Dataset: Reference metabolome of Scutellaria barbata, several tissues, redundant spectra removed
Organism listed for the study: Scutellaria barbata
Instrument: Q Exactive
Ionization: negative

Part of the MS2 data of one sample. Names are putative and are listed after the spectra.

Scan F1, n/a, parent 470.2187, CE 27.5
470.219 60% "C26H32NO7- (precursor)"
426.229 12% "C25H32NO5- (CO2 lost)"
347.186 4% "C20H27O5-"
303.197 17% "C19H27O3-"
122.025 100% "C6H4NO2-"
119.051 4% "C8H7O-"
116.929 4%
Scan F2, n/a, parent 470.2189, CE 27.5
470.219 48% "C26H32NO7- (precursor)"
426.231 8%
411.040 7%
122.025 100% "C6H4NO2-"
Scan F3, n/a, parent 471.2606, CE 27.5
471.260 100% "C24H39O9- (precursor)"
383.190 6%
310.212 4%
309.207 54% "C18H29O4-"
292.201 4%
291.197 46% "C18H27O3-"
171.103 38% "C9H15O3-"
137.097 22% "C9H13O-"
120.997 9%
113.024 4% "C5H5O3-"
101.025 6% "C4H5O3-"
97.066 5% "C6H9O-"
89.024 5% "C3H5O3-"
87.009 4% "C3H3O3-"
85.030 6% "C4H5O2-"
71.050 22% "C4H7O-"
71.014 12% "C3H3O2-"
59.014 20% "C2H3O2-"
Scan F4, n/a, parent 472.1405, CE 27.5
472.141 11% "C27H22NO7- (precursor)"
455.135 8%
454.130 84% "C27H20NO6- (H2O lost)"
413.123 6%
412.119 51% "C25H18NO5- (C2H4O2 lost)"
296.056 11% "C16H10NO5-"
280.062 19% "C16H10NO4-"
271.085 6%
270.077 100% "C15H12NO4-"
268.061 11% "C15H10NO4-"
255.066 19% "C15H11O4-"
242.083 50% "C14H12NO3-"
175.999 21%
151.028 7%
136.004 8%
134.025 8% "C7H4NO2-"
123.033 6%
65.998 23% "C3NO-"
Scan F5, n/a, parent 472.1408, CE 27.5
472.141 100% "C27H22NO7- (precursor)"
352.083 10% "C19H14NO6-"
327.108 6%
326.104 68% "C18H16NO5-"
310.072 17% "C17H12NO5-"
308.092 6% "C18H14NO4-"
206.046 37% "C10H8NO4-"
190.015 10%
188.035 6% "C10H6NO3-"
178.051 9% "C9H8NO3-"
164.035 12% "C8H6NO3-"
162.056 7% "C9H8NO2-"
145.030 20% "C9H5O2-"
138.056 12% "C7H8NO2-"
119.050 93% "C8H7O-"
96.046 6% "C5H6NO-"
93.035 7% "C6H5O-"
59.014 5% "C2H3O2-"
Scan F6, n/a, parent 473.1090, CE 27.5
473.109 19% "C23H21O11- (precursor)"
270.049 6%
269.046 100% "C15H9O5-"
268.038 11% "C15H8O5-•"
197.061 7% "C13H9O2-"
171.045 5% "C11H7O2-"
Scan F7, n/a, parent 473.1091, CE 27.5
473.109 31% "C23H21O11- (precursor)"
270.049 6%
269.046 100% "C15H9O5-"
268.038 16% "C15H8O5-•"
Scan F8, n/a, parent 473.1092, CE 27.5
473.109 19% "C23H21O11- (precursor)"
270.049 6%
269.046 100% "C15H9O5-"
268.038 10% "C15H8O5-•"
197.061 7% "C13H9O2-"
171.045 4% "C11H7O2-"
Scan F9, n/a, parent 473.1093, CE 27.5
473.109 52% "C23H21O11- (precursor)"
270.049 6%
269.046 100% "C15H9O5-"
268.038 9%
225.056 4% "C14H9O3-"
117.035 8% "C8H5O-"
Scan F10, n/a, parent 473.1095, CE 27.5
473.114 46% "C23H21O11- (precursor)"
270.050 7%
269.046 100% "C15H9O5-"
245.013 6%
225.056 5% "C14H9O3-"
165.056 12% "C9H9O3-"
150.032 9%
149.025 4% "C8H5O3-"
117.035 8% "C8H5O-"
Scan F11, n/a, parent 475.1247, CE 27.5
475.125 8% "C23H23O11- (precursor)"
355.067 5% "C15H15O10-"
272.065 6%
271.061 100% "C15H11O5-"
177.019 5% "C9H5O4-"
165.019 6% "C8H5O4-"
151.004 63%
145.030 5% "C9H5O2-"
119.050 36% "C8H7O-"
107.014 18%
93.035 5% "C6H5O-"
83.014 8% "C4H3O2-"
65.003 11% "C4HO-"
Scan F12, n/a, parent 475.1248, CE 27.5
475.125 76% "C23H23O11- (precursor)"
272.065 4%
271.061 100% "C15H11O5-"
270.053 16% "C15H10O5-•"
253.051 8% "C15H9O4-"
243.066 35% "C14H11O4-"
225.055 5% "C14H9O3-"
166.999 4%
165.991 19%
152.012 7%
139.004 6%
137.996 7%
124.017 8%
110.001 23%
Scan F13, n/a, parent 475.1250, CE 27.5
475.125 100% "C23H23O11- (precursor)"
415.104 8% "C21H19O9- (C2H4O2 lost)"
271.061 94% "C15H11O5-"
270.053 25% "C15H10O5-•"
253.051 15% "C15H9O4-"
243.066 31% "C14H11O4-"
225.056 9% "C14H9O3-"
166.998 6%
165.991 42%
152.012 8%
139.004 8%
137.996 12%
136.988 6%
124.017 8%
123.009 7%
111.009 6% "C5H3O3-"
110.001 45%
82.006 5%
Scan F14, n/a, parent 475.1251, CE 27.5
475.125 19% "C23H23O11- (precursor)"
311.078 27% "C14H15O8-"
299.056 18% "C16H11O6-"
297.062 20% "C13H13O8-"
284.033 22% "C15H8O6-•"
177.056 7% "C10H9O3-"
167.035 10% "C8H7O4-"
163.040 53% "C9H7O3-"
153.020 15% "C7H5O4-"
119.050 100% "C8H7O-"
113.025 7% "C5H5O3-"
109.030 8% "C6H5O2-"
85.030 5% "C4H5O2-"
71.014 5% "C3H3O2-"
59.014 52% "C2H3O2-"
Scan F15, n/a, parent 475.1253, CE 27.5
475.127 75% "C23H23O11- (precursor)"
313.072 20% "C17H13O6-"
299.056 50% "C16H11O6-"
299.020 17%
298.048 23% "C16H10O6-•"
285.077 94% "C16H13O5-"
284.033 30% "C15H8O6-•"
283.025 20%
271.061 100% "C15H11O5-"
270.053 69% "C15H10O5-•"
269.046 15% "C15H9O5-"
243.067 31% "C14H11O4-"
165.991 62%
137.996 19%
116.929 27%
113.025 16% "C5H5O3-"
110.001 69%
59.014 15% "C2H3O2-"
Scan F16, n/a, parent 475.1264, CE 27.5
475.124 6% "C23H23O11- (precursor)"
355.067 5% "C15H15O10-"
272.065 7%
271.061 100% "C15H11O5-"
177.019 5% "C9H5O4-"
165.020 5% "C8H5O4-"
151.004 57%
145.030 6% "C9H5O2-"
119.050 34% "C8H7O-"
107.014 17%
93.035 5% "C6H5O-"
83.014 8% "C4H3O2-"
65.003 11% "C4HO-"
59.014 6% "C2H3O2-"
Scan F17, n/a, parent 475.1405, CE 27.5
415.119 31% "C25H19O6- (C2H4O2 lost)"
397.109 6% "C25H17O5- (C2H6O3 lost)"
299.020 6%
284.033 5%
270.050 9%
269.046 100% "C15H9O5-"
243.066 39% "C14H11O4-"
242.054 4%
241.051 43% "C14H9O4-"
173.061 12% "C11H9O2-"
171.046 10% "C11H7O2-"
165.991 4%
164.984 6%
136.988 12%
111.009 5% "C5H3O3-"
110.001 5%
65.003 10% "C4HO-"
59.014 9% "C2H3O2-"
Scan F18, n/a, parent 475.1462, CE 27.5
475.146 88% "C20H27O13- (precursor)"
179.071 20% "C10H11O3-"
168.038 4%
167.035 100% "C8H7O4-"
164.048 6%
163.061 8% "C6H11O5-"
152.012 8%
146.038 9%
123.045 38% "C7H7O2-"
113.025 5% "C5H5O3-"
108.022 8%
101.024 13% "C4H5O3-"
91.019 9%
85.030 7% "C4H5O2-"
71.014 10% "C3H3O2-"
59.014 28% "C2H3O2-"
Scan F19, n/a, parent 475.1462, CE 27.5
475.146 70% "C20H27O13- (precursor)"
299.020 4%
179.035 11% "C9H7O4-"
167.035 7% "C8H7O4-"
161.025 100% "C9H5O3-"
135.045 13% "C8H7O2-"
133.030 30% "C8H5O2-"
89.024 5% "C3H5O3-"
71.014 5% "C3H3O2-"
59.014 8% "C2H3O2-"
Scan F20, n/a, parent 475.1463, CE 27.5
475.146 65% "C20H27O13- (precursor)"
433.135 28% "C18H25O12- (C2H2O lost)"
343.104 15% "C15H19O9-"
179.035 7% "C9H7O4-"
161.025 63% "C9H5O3-"
139.040 100% "C7H7O3-"
138.032 15% "C7H6O3-•"
135.045 8% "C8H7O2-"
133.030 20% "C8H5O2-"
124.017 85% "C6H4O3-•"
123.009 22%
113.025 10% "C5H5O3-"
101.025 9% "C4H5O3-"
99.009 7% "C4H3O3-"
85.030 7% "C4H5O2-"
73.030 8% "C3H5O2-"
71.014 18% "C3H3O2-"
59.014 26% "C2H3O2-"

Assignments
F1 (470.2187): Likely formula C26H33NO7 ([M-H]-, ion C26H32NO7-). Class: Prenol lipids.
F2 (470.2189): Likely formula C26H33NO7 ([M-H]-, ion C26H32NO7-). Class: Prenol lipids.
F3 (471.2606): Likely formula C24H40O9 ([M-H]-, ion C24H39O9-).
F4 (472.1405): Best ion formula, uncertain: C27H22NO7-.
F5 (472.1408): The ion is C27H22NO7-.
F6 (473.1090): Likely formula C23H22O11 ([M-H]-, ion C23H21O11-). Class: Flavonoids.
F7 (473.1091): Likely formula C23H22O11 ([M-H]-, ion C23H21O11-). Class: Flavonoids.
F8 (473.1092): Likely formula C23H22O11 ([M-H]-, ion C23H21O11-). Class: Flavonoids.
F9 (473.1093): Likely formula C23H22O11 ([M-H]-, ion C23H21O11-).
F10 (473.1095): Likely formula C23H22O11 ([M-H]-, ion C23H21O11-). Class: Flavonoids.
F11 (475.1247): Likely formula C23H24O11 ([M-H]-, ion C23H23O11-). Class: Flavonoids.
F12 (475.1248): Likely formula C23H24O11 ([M-H]-, ion C23H23O11-). Class: Flavonoids.
F13 (475.1250): Likely formula C23H24O11 ([M-H]-, ion C23H23O11-). Class: Flavonoids.
F14 (475.1251): The ion is C23H23O11-.
F15 (475.1253): Likely formula C23H24O11 ([M-H]-, ion C23H23O11-). Class: Flavonoids.
F16 (475.1264): Likely formula C23H24O11 ([M-H]-, ion C23H23O11-). Class: Flavonoids.
F17 (475.1405): The ion is C27H23O8-.
F18 (475.1462): Likely formula C20H28O13 ([M-H]-, ion C20H27O13-). Class: Organooxygen compounds.
Ranked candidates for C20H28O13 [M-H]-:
CC(=O)c1c(O)cc(OC2OC(CO)C(O)C(O)C2OC2OC(C)C(O)C(O)C2O)cc1O, p=0.30
other, p=0.70
F19 (475.1462): The ion is C20H27O13-. Class: Fatty Acyls.
F20 (475.1463): The ion is C20H27O13-. Class: Organooxygen compounds.
